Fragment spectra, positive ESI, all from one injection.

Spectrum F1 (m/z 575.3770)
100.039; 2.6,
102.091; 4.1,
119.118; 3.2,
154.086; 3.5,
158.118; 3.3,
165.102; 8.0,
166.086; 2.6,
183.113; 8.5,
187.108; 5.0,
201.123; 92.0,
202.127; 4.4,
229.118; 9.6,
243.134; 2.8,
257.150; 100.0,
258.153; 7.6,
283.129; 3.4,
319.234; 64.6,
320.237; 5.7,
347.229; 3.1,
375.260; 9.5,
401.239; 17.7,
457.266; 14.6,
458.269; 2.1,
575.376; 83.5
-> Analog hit: deferoxamine | CC(=O)N(O)CCCCCNC(=O)CCC(=O)N(O)CCCCCNC(=O)CCC(=O)N(O)CCCCCN | [M+H]+ | delta +14.0157 | +CH2. That gives C26H50N6O8 ([M+H]+). Probably one more CH2 (methylated form or homolog); the site is not known. The link is tentative. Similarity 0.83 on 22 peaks. It comes off at 2.5 min.
Annotated peaks: 575.376 = C26H51N6O8+ (precursor); 457.266 = C21H37N4O7+; 401.239 = C18H33N4O6+; 375.260 = C17H35N4O5+; 319.234 = C14H31N4O4+; 257.150 = C12H21N2O4+; 243.134 = C11H19N2O4+; 201.123 = C9H17N2O3+; 183.113 = C9H15N2O2+; 166.086 = C9H12NO2+; 165.102 = C9H13N2O+; 158.118 = C8H16NO2+; 154.086 = C8H12NO2+; 119.118 = C5H15N2O+; 102.091 = C5H12NO+; 100.039 = C4H6NO2+

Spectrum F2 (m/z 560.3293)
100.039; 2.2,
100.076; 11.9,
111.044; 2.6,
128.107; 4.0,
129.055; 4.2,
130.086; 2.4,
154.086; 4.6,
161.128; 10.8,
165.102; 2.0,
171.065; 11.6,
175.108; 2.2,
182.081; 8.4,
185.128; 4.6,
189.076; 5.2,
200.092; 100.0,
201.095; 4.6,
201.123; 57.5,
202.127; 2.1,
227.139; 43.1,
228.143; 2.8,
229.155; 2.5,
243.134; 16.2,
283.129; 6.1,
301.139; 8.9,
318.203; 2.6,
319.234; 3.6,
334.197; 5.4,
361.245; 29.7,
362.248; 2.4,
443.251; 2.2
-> C25H46N5O9+; most likely C25H45N5O9 as [M+H]+. No structure assigned. Estimated probability 0.95. It comes off at 2.8 min.
Ranked candidates for C25H45N5O9 [M+H]+: CC(=O)NCCCCCN(O)C(=O)CCC(=O)NCCCCCN(O)C(=O)CCC(=O)NC(C(=O)O)C(C)C (in silico) 5%; CC(=O)NCCCCCN(O)C(=O)CCC(=O)NCCCCCN(O)C(=O)CCC(=O)NCCCCC(=O)O (in silico) 5%; CC(=O)N(O)CCCCCNC(=O)CCC(=O)N(O)CCCCCNC(=O)CCC(=O)N(O)CCCCC=O (in silico) 4%; something else 86%
Annotated peaks: 361.245 = C16H33N4O5+; 334.197 = C14H28N3O6+; 301.139 = C13H21N2O6+; 283.129 = C13H19N2O5+; 243.134 = C11H19N2O4+; 227.139 = C11H19N2O3+; 201.123 = C9H17N2O3+; 200.092 = C9H14NO4+; 189.076 = C8H13O5+; 185.128 = C9H17N2O2+; 182.081 = C9H12NO3+; 171.065 = C8H11O4+; 161.128 = C7H17N2O2+; 154.086 = C8H12NO2+; 129.055 = C6H9O3+; 128.107 = C7H14NO+; 100.076 = C5H10NO+

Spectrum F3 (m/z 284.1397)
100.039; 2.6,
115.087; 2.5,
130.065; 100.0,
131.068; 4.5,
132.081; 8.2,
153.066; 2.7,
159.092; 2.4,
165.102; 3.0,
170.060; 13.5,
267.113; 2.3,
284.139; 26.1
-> Level 2: cyclo(L-Trp-L-Pro) | C16H17N3O2 | [M+H]+ | C12CCCN1C(=O)C(Cc1c[nH]c3ccccc13)NC2=O. Compound class: Organic acids and derivatives > Carboxylic acids and derivatives. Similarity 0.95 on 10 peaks. It comes off at 3.0 min.
Annotated peaks: 284.139 = C16H18N3O2+ (precursor); 170.060 = C11H8NO+; 159.092 = C10H11N2+ tryptophan immonium; 153.066 = C7H9N2O2+ from *C1NC(=O)C2CCCN2C1=O; 132.081 = C9H10N+ from *Cc1c[nH]c2ccccc12; 130.065 = C9H8N+ indolylmethyl (quinolinium); 115.087 = C5H11N2O+

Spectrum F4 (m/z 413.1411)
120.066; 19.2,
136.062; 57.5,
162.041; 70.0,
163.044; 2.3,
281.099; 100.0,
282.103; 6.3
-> Putatively N6-Threonylcarbamoyladenosine (C15H20N6O8, [M+H]+): CC(O)C(NC(=O)Nc1ncnc2c1ncn2C1OC(CO)C(O)C1O)C(=O)O. Compound class: Nucleosides, nucleotides, and analogues / Purine nucleosides. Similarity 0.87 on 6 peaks. It comes off at 1.8 min.
Annotated peaks: 281.099 = C10H13N6O4+ from *n1cnc2c(NC(=O)NC(C(=O)O)C(C)O)ncnc21; 162.041 = C6H4N5O+; 136.062 = C5H6N5+ protonated adenine; 120.066 = C4H10NO3+ from *NC(C(=O)O)C(C)O

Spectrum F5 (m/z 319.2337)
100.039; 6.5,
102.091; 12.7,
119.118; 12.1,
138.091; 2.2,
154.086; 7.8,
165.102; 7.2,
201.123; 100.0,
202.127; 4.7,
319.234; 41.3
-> The ion is C14H31N4O4+. Possibly formed in the source. Estimated probability 0.93. It comes off at 2.1 min.
Annotated peaks: 319.234 = C14H31N4O4+ (precursor); 201.123 = C9H17N2O3+; 165.102 = C9H13N2O+; 154.086 = C8H12NO2+; 119.118 = C5H15N2O+; 102.091 = C5H12NO+; 100.039 = C4H6NO2+

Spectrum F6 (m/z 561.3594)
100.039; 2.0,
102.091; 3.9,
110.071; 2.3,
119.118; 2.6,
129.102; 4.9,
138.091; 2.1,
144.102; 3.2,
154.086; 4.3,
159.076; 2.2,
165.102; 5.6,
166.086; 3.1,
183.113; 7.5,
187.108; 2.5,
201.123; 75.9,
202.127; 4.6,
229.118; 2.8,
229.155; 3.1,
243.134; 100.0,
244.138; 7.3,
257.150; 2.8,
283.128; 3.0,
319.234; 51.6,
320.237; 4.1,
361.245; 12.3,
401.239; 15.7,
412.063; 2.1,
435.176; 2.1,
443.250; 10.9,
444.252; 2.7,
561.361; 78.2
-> Neutral formula C25H48N6O8 ([M+H]+); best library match deferoxamine, SMILES CC(=O)N(O)CCCCCNC(=O)CCC(=O)N(O)CCCCCNC(=O)CCC(=O)N(O)CCCCCN. (Organic acids and derivatives / Carboxylic acids and derivatives). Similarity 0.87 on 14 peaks. It comes off at 2.6 min.
Annotated peaks: 561.361 = C25H49N6O8+ (precursor); 443.250 = C20H35N4O7+; 401.239 = C18H33N4O6+; 361.245 = C16H33N4O5+; 319.234 = C14H31N4O4+ from *N(O)CCCCCNC(=O)CCC(=O)N(O)CCCCCN; 283.128 = C13H19N2O5+; 243.134 = C11H19N2O4+ from *C(=O)CCC(=O)NCCCCCN(O)C(C)=O; 201.123 = C9H17N2O3+; 183.113 = C9H15N2O2+; 166.086 = C9H12NO2+; 165.102 = C9H13N2O+; 154.086 = C8H12NO2+; 144.102 = C7H14NO2+ from *CCCCCN(O)C(C)=O; 138.091 = C8H12NO+; 119.118 = C5H15N2O+ from *N(O)CCCCCN; 102.091 = C5H12NO+; 100.039 = C4H6NO2+

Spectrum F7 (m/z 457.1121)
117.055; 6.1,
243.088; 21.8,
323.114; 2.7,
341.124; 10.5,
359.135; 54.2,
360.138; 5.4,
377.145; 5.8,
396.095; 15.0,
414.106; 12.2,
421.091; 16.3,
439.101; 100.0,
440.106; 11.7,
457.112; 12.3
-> Level 3: C17H21N4O9P | [M+H]+ | flavin mononucleotide or isomer | Cc1cc2nc3c(O)nc(=O)nc-3n(CC(O)C(O)C(O)COP(=O)(O)O)c2cc1C. Belongs to Nucleosides, nucleotides, and analogues > Flavin nucleotides. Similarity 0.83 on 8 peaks. It comes off at 2.0 min.
Annotated peaks: 457.112 = C17H22N4O9P+ (precursor); 439.101 = C17H20N4O8P+ loss of H2O; 421.091 = C17H18N4O7P+ loss of 2 H2O; 396.095 = C16H19N3O7P+ loss of CH3NO2; 359.135 = C17H19N4O5+ loss of H3PO4; 243.088 = C12H11N4O2+

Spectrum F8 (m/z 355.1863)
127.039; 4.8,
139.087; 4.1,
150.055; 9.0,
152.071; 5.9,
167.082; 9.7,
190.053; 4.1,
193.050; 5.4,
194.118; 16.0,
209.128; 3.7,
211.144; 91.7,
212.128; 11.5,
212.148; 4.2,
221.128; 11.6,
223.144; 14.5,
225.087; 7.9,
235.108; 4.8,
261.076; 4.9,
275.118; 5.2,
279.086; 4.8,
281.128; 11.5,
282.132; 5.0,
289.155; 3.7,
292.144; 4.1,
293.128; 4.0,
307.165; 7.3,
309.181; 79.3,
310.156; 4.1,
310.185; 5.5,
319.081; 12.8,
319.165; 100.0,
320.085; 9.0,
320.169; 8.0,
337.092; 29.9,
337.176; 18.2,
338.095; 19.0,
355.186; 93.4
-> C17H27N2O6+; most likely C17H26N2O6 as [M+H]+. No structure assigned. Estimated probability 0.80. It comes off at 2.4 min.
Ranked candidates for C17H26N2O6 [M+H]+: CC(C)CC1C(=O)N2CCCC2C2(O)OC(C(=O)O)(C(C)C)C(=O)N12 43%; CC(C)(CO)C(O)C(=O)NCCC(=O)NCCc1ccc(O)c(O)c1 3%; something else 54%
Annotated peaks: 355.186 = C17H27N2O6+ (precursor); 337.176 = C17H25N2O5+ loss of H2O; 319.165 = C17H23N2O4+ loss of 2 H2O; 309.181 = C16H25N2O4+ loss of CH2O2; 307.165 = C16H23N2O4+ loss of CH4O2; 235.108 = C12H15N2O3+; 225.087 = C10H13N2O4+; 223.144 = C12H19N2O2+; 221.128 = C12H17N2O2+; 212.128 = C11H18NO3+; 211.144 = C11H19N2O2+; 194.118 = C11H16NO2+; 193.050 = C10H9O4+; 167.082 = C8H11N2O2+; 152.071 = C8H10NO2+; 150.055 = C8H8NO2+; 139.087 = C7H11N2O+; 127.039 = C6H7O3+

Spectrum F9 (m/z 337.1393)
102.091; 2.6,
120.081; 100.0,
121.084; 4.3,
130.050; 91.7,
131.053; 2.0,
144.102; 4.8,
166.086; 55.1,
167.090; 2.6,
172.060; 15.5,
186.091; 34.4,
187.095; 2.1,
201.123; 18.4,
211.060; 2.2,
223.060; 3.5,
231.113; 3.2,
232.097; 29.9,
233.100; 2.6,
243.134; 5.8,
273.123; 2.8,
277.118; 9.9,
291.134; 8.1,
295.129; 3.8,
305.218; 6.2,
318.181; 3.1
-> C16H21N2O6+; most likely C16H20N2O6 as [M+H]+. No structure assigned. Likely class: Carboxylic acids and derivatives. Estimated probability 0.96. It comes off at 2.5 min.
Ranked candidates for C16H20N2O6 [M+H]+: CC(=O)NC(CCC(=O)NC(Cc1ccccc1)C(=O)O)C(=O)O (in silico) 19%; something else 81%
Annotated peaks: 291.134 = C15H19N2O4+ loss of CH2O2; 277.118 = C14H17N2O4+ loss of C2H4O2; 232.097 = C13H14NO3+; 201.123 = C9H17N2O3+; 186.091 = C12H12NO+; 172.060 = C7H10NO4+; 166.086 = C9H12NO2+; 144.102 = C7H14NO2+; 130.050 = C5H8NO3+; 120.081 = C8H10N+

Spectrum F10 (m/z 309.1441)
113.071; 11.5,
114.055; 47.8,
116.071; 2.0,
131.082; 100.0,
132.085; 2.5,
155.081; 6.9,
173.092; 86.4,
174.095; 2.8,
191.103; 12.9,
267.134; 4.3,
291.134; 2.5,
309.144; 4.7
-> C15H21N2O5+; most likely C15H20N2O5 as [M+H]+. No structure assigned. Likely class: Carboxylic acids and derivatives. Estimated probability 0.75. It comes off at 2.7 min.
Ranked candidates for C15H20N2O5 [M+H]+: CC(=O)NC(CCCN(O)C(=O)Cc1ccccc1)C(=O)O (in silico) 22%; something else 78%
Annotated peaks: 309.144 = C15H21N2O5+ (precursor); 267.134 = C13H19N2O4+ loss of C2H2O; 191.103 = C7H15N2O4+; 173.092 = C7H13N2O3+; 155.081 = C7H11N2O2+; 131.082 = C5H11N2O2+; 114.055 = C5H8NO2+; 113.071 = C5H9N2O+

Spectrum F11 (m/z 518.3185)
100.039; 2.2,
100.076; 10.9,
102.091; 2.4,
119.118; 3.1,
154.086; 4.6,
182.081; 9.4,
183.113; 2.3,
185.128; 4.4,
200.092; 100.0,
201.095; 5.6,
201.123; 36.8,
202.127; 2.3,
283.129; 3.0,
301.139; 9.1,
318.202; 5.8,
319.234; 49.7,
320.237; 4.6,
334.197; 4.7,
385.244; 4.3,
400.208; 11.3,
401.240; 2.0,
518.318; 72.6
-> C23H44N5O8+; most likely C23H43N5O8 as [M+H]+. No structure assigned. Estimated probability 0.99. It comes off at 2.1 min.
Ranked candidates for C23H43N5O8 [M+H]+: NCCCCCN(O)C(=O)CCC(=O)NCCCCCN(O)C(=O)CCC(=O)NCCCCC(=O)O (in silico) 9%; CC(C)C(NC(=O)CCC(=O)N(O)CCCCCNC(=O)CCC(=O)N(O)CCCCCN)C(=O)O (in silico) 8%; something else 83%
Annotated peaks: 518.318 = C23H44N5O8+ (precursor); 400.208 = C18H30N3O7+; 385.244 = C18H33N4O5+; 334.197 = C14H28N3O6+; 319.234 = C14H31N4O4+; 318.202 = C14H28N3O5+; 301.139 = C13H21N2O6+; 201.123 = C9H17N2O3+; 200.092 = C9H14NO4+; 185.128 = C9H17N2O2+; 182.081 = C9H12NO3+; 154.086 = C8H12NO2+; 100.076 = C5H10NO+

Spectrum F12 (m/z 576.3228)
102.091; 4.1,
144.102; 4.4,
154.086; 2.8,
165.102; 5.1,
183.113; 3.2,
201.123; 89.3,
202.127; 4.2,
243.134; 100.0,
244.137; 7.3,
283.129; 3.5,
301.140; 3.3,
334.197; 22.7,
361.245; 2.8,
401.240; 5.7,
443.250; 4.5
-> C25H45N5O10, seen as [M+H]+. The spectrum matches MFO-1, CC(=O)N(O)CCCCCNC(=O)CCC(=O)N(O)CCCCCNC(=O)CCC(=O)N(O)CCCCC(=O)O (MSI level 2). Compound class: Lipids and lipid-like molecules / Fatty Acyls. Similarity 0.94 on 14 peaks. It comes off at 2.9 min.
Annotated peaks: 443.250 = C20H35N4O7+; 361.245 = C16H33N4O5+ from *NCCCCCN(O)C(=O)CCC(=O)NCCCCCN(O)C(C)=O; 334.197 = C14H28N3O6+ from *N(O)CCCCCNC(=O)CCC(=O)N(O)CCCCC(=O)O; 301.140 = C13H21N2O6+; 283.129 = C13H19N2O5+; 243.134 = C11H19N2O4+ from *C(=O)CCC(=O)NCCCCCN(O)C(C)=O; 201.123 = C9H17N2O3+ from *CC(=O)NCCCCCN(O)C(C)=O; 183.113 = C9H15N2O2+; 165.102 = C9H13N2O+; 154.086 = C8H12NO2+; 144.102 = C7H14NO2+ from *CCCCCN(O)C(C)=O; 102.091 = C5H12NO+

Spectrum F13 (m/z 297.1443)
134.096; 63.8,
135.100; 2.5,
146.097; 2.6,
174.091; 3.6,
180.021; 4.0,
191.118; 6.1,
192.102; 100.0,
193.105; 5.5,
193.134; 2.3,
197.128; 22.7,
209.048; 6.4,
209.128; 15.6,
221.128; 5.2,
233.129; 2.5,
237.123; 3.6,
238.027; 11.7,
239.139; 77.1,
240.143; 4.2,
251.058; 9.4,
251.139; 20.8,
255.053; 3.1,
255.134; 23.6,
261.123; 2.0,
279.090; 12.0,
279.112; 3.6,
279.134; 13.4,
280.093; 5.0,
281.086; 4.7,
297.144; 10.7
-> C14H21N2O5+; most likely C14H20N2O5 as [M+H]+. No structure assigned. Likely class: Carboxylic acids and derivatives. Estimated probability 0.97. It comes off at 2.6 min.
Ranked candidates for C14H20N2O5 [M+H]+: CC(=O)NC(CCCCn1cccc1C(=O)CO)C(=O)O (in silico) 11%; CC(=O)NC(CCCCn1c(C=O)ccc1CO)C(=O)O (in silico) 3%; something else 86%
Annotated peaks: 297.144 = C14H21N2O5+ (precursor); 279.134 = C14H19N2O4+ loss of H2O; 255.134 = C12H19N2O4+ loss of C2H2O; 251.139 = C13H19N2O3+ loss of CH2O2; 239.139 = C12H19N2O3+ loss of C2H2O2; 221.128 = C12H17N2O2+ loss of C2H4O3; 209.128 = C11H17N2O2+ loss of C3H4O3; 197.128 = C10H17N2O2+; 192.102 = C11H14NO2+; 191.118 = C11H15N2O+; 134.096 = C9H12N+

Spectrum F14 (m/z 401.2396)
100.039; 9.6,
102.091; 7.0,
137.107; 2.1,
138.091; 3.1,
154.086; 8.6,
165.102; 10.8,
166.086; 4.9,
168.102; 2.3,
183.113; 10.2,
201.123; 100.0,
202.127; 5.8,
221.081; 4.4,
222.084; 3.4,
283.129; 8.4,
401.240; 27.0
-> C18H32N4O6, [M+H]+: Bisucaberin or an isomer (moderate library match). O=C1CCC(=O)N(O)CCCCCNC(=O)CCC(=O)N(O)CCCCCN1. Class: Phenylpropanoids and polyketides / Macrolactams. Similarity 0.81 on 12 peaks. It comes off at 2.7 min.
Annotated peaks: 401.240 = C18H33N4O6+ (precursor); 283.129 = C13H19N2O5+; 201.123 = C9H17N2O3+; 183.113 = C9H15N2O2+; 168.102 = C9H14NO2+; 166.086 = C9H12NO2+; 165.102 = C9H13N2O+; 154.086 = C8H12NO2+; 138.091 = C8H12NO+; 137.107 = C8H13N2+; 100.039 = C4H6NO2+

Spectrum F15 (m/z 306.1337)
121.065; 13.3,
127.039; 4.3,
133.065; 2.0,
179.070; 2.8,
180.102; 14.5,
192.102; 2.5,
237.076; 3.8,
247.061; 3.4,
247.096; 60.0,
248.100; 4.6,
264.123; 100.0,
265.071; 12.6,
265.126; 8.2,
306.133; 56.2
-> C16H20NO5+; most likely C16H19NO5 as [M+H]+. No structure assigned. Estimated probability 0.87. It comes off at 2.8 min.
Annotated peaks: 306.133 = C16H20NO5+ (precursor); 264.123 = C14H18NO4+ loss of C2H2O; 247.096 = C14H15O4+ loss of C2H5NO; 180.102 = C10H14NO2+; 127.039 = C6H7O3+; 121.065 = C8H9O+

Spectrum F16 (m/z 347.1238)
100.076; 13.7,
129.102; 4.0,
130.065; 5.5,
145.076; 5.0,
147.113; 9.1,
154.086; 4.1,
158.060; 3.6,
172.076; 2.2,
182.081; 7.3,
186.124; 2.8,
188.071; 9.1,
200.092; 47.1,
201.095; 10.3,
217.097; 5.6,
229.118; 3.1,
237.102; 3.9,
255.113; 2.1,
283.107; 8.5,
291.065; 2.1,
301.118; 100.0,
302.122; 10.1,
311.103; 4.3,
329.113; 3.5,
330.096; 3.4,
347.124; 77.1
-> C17H19N2O6+; most likely C17H18N2O6 as [M+H]+. No structure assigned. Likely class: Carboxylic acids and derivatives. Estimated probability 0.92. It comes off at 1.8 min.
Ranked candidates for C17H18N2O6 [M+H]+: O=C(O)CCCC(=O)C(=O)NC(Cc1c[nH]c2ccccc12)C(=O)O (in silico) 5%; O=C(O)C(Cc1c[nH]c2ccccc12)NC(=O)C1OCCC(O)C1=O (in silico) 5%; something else 90%
Annotated peaks: 347.124 = C17H19N2O6+ (precursor); 311.103 = C17H15N2O4+ loss of 2 H2O; 301.118 = C16H17N2O4+ loss of CH2O2; 283.107 = C16H15N2O3+ loss of CH2O2 + H2O; 217.097 = C12H13N2O2+; 200.092 = C9H14NO4+; 188.071 = C11H10NO2+; 182.081 = C9H12NO3+; 154.086 = C8H12NO2+; 145.076 = C9H9N2+; 130.065 = C9H8N+; 100.076 = C5H10NO+

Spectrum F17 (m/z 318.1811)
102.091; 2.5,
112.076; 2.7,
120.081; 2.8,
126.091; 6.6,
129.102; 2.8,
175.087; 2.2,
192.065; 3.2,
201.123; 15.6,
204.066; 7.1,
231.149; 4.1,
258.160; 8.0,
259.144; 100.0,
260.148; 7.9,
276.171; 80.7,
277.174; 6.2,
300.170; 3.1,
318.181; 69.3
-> C17H24N3O3+; most likely C17H23N3O3 as [M+H]+. No structure assigned. Likely class: Carboxylic acids and derivatives. Estimated probability 0.97. It comes off at 2.4 min.
Ranked candidates for C17H23N3O3 [M+H]+: CC(=O)NCCCCC1NC(=O)C(Cc2ccccc2)NC1=O (in silico) 17%; something else 83%
Annotated peaks: 318.181 = C17H24N3O3+ (precursor); 276.171 = C15H22N3O2+ loss of C2H2O; 259.144 = C15H19N2O2+ loss of C2H5NO; 258.160 = C15H20N3O+ loss of C2H4O2; 231.149 = C14H19N2O+ loss of C3H5NO2; 204.066 = C11H10NO3+; 201.123 = C9H17N2O3+; 126.091 = C7H12NO+

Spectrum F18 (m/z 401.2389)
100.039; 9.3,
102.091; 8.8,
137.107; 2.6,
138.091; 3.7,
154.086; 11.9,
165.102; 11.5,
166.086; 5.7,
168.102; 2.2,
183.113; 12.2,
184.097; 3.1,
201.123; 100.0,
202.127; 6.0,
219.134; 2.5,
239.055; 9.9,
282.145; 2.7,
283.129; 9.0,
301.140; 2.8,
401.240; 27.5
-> [M+H]+ of C18H32N4O6. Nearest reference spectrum Bisucaberin, O=C1CCC(=O)N(O)CCCCCNC(=O)CCC(=O)N(O)CCCCCN1; the fit is partial, so an isomer is as likely. (Phenylpropanoids and polyketides / Macrolactams). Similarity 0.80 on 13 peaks. It comes off at 2.3 min.
Annotated peaks: 401.240 = C18H33N4O6+ (precursor); 283.129 = C13H19N2O5+; 219.134 = C9H19N2O4+; 201.123 = C9H17N2O3+; 184.097 = C9H14NO3+; 183.113 = C9H15N2O2+; 168.102 = C9H14NO2+; 166.086 = C9H12NO2+; 165.102 = C9H13N2O+; 154.086 = C8H12NO2+; 138.091 = C8H12NO+; 137.107 = C8H13N2+; 100.039 = C4H6NO2+

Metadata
Species: Streptomyces sp.
Mass spectrometer: Q Exactive
Preparation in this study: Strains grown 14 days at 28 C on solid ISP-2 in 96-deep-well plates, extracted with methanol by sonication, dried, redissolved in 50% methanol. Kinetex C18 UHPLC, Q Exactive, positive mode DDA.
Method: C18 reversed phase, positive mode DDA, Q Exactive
Material: culture extract
Extract: methanol
Time: 14 days
Medium: ISP-2 agar
Title: 100 actinobacteria strains in ISP-2 media
Accession: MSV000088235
